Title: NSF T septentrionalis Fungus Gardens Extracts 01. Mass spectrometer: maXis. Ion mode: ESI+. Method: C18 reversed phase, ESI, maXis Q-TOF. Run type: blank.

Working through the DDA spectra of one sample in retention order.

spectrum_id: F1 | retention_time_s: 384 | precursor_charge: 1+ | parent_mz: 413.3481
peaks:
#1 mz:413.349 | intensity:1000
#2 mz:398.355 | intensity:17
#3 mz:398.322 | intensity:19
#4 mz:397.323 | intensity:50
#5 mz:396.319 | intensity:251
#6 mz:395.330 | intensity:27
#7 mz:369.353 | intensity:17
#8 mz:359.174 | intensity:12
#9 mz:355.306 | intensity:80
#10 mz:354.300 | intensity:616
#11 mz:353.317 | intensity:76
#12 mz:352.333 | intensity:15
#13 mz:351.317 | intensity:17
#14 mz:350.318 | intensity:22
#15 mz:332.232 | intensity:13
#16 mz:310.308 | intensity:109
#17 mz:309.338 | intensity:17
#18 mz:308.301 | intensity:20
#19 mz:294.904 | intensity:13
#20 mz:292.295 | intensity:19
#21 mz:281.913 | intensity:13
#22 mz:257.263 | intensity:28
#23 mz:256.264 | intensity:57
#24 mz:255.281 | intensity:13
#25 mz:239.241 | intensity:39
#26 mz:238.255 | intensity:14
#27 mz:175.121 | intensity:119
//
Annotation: Ion C22H45N4O3+, likely [M+H]+ of C22H44N4O3; structure open. Class: Carboxylic acids and derivatives.
Peak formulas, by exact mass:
  m/z 413.349 precursor
  m/z 354.300 C21H40NO3+ (CH5N3 lost)
  m/z 353.317 C21H41N2O2+ (CH4N2O lost)
  m/z 256.264 C16H34NO+
Candidates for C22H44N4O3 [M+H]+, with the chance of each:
  C16:0 N-Acyl Arginine, CCCCCCCCCCCCCCCC(=O)NC(CCCN=C(N)N)C(=O)O: 11%
  none of these: 89%

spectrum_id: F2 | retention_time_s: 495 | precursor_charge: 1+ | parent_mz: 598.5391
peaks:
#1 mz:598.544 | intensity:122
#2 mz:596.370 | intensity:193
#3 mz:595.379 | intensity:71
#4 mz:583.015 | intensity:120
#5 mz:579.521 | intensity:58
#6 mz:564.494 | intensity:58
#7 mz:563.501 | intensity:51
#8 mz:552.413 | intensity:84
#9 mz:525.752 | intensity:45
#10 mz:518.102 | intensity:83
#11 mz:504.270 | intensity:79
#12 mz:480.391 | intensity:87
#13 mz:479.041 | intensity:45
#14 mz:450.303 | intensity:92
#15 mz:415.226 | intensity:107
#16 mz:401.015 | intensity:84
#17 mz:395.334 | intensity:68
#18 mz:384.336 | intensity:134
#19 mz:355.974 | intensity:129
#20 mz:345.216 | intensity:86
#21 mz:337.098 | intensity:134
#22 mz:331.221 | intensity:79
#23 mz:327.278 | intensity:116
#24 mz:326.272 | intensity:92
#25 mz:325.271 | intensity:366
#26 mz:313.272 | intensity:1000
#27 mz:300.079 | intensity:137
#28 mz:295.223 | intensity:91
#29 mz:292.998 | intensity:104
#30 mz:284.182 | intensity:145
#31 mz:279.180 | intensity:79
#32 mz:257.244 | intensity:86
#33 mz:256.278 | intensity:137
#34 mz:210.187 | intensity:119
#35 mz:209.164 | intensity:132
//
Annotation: diacylglycerol; DG 16:0_17:1; C36H68O5; [M+NH4]+.
Peak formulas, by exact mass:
  m/z 598.544 precursor
  m/z 563.501 C36H67O4+ (H2O + NH3 lost)
  m/z 313.272 C19H37O3+

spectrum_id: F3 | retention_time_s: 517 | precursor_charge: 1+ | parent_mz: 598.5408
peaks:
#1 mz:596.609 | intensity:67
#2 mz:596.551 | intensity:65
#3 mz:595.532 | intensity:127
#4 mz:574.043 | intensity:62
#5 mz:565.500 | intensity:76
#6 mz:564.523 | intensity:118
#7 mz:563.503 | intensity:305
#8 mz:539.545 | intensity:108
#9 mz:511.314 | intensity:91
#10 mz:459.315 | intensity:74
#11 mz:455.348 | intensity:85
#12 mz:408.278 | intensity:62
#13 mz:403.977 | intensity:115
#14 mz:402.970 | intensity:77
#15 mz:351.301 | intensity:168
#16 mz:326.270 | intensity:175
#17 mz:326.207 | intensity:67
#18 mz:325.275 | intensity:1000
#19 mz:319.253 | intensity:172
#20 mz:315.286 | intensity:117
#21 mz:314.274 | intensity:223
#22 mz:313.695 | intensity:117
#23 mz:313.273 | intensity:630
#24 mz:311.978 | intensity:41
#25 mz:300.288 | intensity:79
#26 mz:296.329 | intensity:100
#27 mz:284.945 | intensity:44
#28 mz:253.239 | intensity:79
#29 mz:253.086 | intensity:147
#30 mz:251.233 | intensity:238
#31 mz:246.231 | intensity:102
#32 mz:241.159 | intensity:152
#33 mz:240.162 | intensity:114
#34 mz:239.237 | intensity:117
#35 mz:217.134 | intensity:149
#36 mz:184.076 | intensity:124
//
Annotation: The ion is C36H72NO5+. Class: Glycerolipids.
Peak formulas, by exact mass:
  m/z 563.503 C36H67O4+ (H2O + NH3 lost)
  m/z 326.270 C19H36NO3+
  m/z 325.275 C23H35N+•
  m/z 313.273 C19H37O3+
  m/z 241.159 C17H21O+
  m/z 239.237 C16H31O+

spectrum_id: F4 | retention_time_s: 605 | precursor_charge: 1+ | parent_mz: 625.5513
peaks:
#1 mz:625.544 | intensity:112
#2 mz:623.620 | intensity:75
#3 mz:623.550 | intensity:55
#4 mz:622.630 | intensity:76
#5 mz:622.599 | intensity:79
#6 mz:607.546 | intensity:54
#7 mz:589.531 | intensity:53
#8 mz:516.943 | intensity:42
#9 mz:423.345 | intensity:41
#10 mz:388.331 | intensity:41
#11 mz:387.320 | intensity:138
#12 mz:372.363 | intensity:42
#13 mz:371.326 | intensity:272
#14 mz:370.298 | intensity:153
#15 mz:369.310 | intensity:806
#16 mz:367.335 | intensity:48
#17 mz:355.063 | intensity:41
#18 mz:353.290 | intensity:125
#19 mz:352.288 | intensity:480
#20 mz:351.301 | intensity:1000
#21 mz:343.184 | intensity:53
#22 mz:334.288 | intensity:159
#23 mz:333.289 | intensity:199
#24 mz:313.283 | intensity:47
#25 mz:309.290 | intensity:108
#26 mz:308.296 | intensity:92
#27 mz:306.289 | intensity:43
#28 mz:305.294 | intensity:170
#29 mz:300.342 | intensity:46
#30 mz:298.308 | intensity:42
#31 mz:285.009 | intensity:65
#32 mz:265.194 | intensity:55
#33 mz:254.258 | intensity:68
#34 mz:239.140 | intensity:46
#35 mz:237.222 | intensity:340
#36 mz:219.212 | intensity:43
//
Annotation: Ion C37H73N2O5+, likely [M+H]+ of C37H72N2O5; structure open. Class: Carboxylic acids and derivatives.
Peak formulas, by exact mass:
  m/z 625.544 precursor
  m/z 589.531 C37H69N2O3+ (2 H2O lost)
  m/z 423.345 C26H47O4+
  m/z 387.320 C21H43N2O4+
  m/z 371.326 C21H43N2O3+
  m/z 369.310 C21H41N2O3+
  m/z 351.301 C21H39N2O2+
  m/z 333.289 C21H37N2O+
  m/z 309.290 C19H37N2O+
  m/z 308.296 C20H38NO+
  m/z 305.294 C20H37N2+
  m/z 265.194 C20H25+
  m/z 239.140 C12H19N2O3+
Candidates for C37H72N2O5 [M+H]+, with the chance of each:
  CCCCCCCCCCCCCCCC(=O)OC(CCCCCCCCCCCCC)CC(=O)NC(CCCN)C(=O)O: 14%
  CCCCCCCCCCCCCCCC(=O)OC(CCCCCCCC)CCCCCCC(=O)NC(CCCN)C(=O)O: 4%
  none of these: 82%

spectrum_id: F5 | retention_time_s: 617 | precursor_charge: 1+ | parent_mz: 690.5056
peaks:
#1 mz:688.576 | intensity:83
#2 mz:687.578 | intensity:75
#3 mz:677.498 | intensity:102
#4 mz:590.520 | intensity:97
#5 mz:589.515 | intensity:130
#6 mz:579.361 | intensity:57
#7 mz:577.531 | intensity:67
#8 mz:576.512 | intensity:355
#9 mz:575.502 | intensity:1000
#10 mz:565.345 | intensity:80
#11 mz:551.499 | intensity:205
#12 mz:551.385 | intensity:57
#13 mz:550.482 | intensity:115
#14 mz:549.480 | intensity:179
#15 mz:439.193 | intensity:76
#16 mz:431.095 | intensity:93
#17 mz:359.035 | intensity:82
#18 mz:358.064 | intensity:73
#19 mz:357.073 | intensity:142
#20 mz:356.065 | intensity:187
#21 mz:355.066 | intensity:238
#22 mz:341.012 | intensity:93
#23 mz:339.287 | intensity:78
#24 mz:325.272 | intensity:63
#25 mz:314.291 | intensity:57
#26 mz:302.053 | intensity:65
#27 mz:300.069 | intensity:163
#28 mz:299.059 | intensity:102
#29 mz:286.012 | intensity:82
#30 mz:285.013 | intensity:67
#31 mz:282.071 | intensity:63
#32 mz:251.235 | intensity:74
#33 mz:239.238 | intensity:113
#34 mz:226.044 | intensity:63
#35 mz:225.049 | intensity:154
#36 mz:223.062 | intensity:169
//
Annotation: The ion is C37H73NO8P+. Class: Glycerophospholipids.
Peak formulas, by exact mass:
  m/z 576.512 C33H71NO4P+
  m/z 550.482 C34H64NO4+
  m/z 325.272 C20H37O3+
